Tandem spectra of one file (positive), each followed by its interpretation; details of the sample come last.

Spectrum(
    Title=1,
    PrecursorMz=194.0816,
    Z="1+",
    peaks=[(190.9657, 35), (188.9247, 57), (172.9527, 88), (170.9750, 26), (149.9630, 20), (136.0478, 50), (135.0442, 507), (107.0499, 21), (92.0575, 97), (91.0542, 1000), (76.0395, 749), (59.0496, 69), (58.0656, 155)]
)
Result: Best structure, with high confidence: Phenylacetylglycine, O=C(O)CNC(=O)Cc1ccccc1 (C10H11NO3, [M+H]+). Likely class: Carboxylic acids and derivatives. (p = 0.92). RT = 2.0 min.
Structure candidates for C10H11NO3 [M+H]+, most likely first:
- Phenylacetylglycine, O=C(O)CNC(=O)Cc1ccccc1 92%
- none of these 8%

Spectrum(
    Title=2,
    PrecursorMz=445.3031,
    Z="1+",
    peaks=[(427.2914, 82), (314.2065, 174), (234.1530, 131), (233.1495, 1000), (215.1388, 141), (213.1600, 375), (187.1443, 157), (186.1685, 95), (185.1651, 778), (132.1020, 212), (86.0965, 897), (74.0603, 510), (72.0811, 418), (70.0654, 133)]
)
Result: Ion C21H41N4O6+, likely [M+H]+ of C21H40N4O6; structure open. (p = 0.98). RT = 2.5 min

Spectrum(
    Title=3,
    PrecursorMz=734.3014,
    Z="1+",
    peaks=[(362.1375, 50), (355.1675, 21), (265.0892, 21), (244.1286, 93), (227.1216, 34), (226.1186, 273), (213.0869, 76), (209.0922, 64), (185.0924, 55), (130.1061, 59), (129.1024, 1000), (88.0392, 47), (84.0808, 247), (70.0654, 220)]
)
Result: The ion is C29H48N7O13S+. Likely class: Polypeptides. (p = 0.95). RT = 1.6 min

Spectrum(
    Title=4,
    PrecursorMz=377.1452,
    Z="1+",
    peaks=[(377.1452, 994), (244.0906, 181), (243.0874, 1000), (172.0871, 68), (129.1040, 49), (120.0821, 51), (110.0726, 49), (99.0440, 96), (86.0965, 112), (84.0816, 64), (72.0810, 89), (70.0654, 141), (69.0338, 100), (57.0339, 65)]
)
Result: Tentative: Riboflavin (C17H20N4O6, [M+H]+), Cc1cc2nc3c(=O)[nH]c(=O)nc-3n(CC(O)C(O)C(O)CO)c2cc1C, or a close isomer. (Organoheterocyclic compounds / Pteridines and derivatives). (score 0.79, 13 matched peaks). RT = 2.1 min

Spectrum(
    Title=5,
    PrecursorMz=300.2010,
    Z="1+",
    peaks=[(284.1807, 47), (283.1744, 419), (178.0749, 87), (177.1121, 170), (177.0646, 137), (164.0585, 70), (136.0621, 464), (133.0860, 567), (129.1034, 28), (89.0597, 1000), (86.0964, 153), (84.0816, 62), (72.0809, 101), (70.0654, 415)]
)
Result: The ion is C12H30NO7+. Likely class: Organooxygen compounds. (p = 1.00). RT = 1.6 min

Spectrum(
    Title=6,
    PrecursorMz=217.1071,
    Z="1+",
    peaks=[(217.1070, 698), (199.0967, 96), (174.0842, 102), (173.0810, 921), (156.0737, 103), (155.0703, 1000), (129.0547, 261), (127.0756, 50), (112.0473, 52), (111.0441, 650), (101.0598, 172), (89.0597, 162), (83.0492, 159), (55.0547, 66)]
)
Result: The ion is C10H17O5+. (p = 0.99). RT = 2.4 min

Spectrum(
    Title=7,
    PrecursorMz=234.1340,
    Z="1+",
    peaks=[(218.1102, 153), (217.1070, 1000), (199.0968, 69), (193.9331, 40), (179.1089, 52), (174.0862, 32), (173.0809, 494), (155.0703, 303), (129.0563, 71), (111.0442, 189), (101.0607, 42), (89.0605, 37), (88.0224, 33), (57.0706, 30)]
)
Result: The ion is C10H20NO5+. (p = 1.00). RT = 2.4 min

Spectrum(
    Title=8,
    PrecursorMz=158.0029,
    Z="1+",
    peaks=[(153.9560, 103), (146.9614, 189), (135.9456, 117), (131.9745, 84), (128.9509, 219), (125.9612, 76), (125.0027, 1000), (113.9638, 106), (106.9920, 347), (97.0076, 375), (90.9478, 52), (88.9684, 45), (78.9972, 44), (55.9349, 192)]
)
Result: No annotation. RT = 2.0 min

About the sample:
Source: Mus musculus
Instrument: Q-Exactive
Preparation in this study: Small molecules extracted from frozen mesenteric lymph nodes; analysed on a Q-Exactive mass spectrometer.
Material: mesenteric lymph node
Latitude and longitude as deposited: 32.84 N, 117.26 W
Medium: high-fat diet
Time: 6 weeks
Treatment: IHH exposure in chamber
Genotype: LDLR knockout
Study: Mouse Mesenteric Lymph Node Metabolites
Keywords: Mouse, Lymph Node
MassIVE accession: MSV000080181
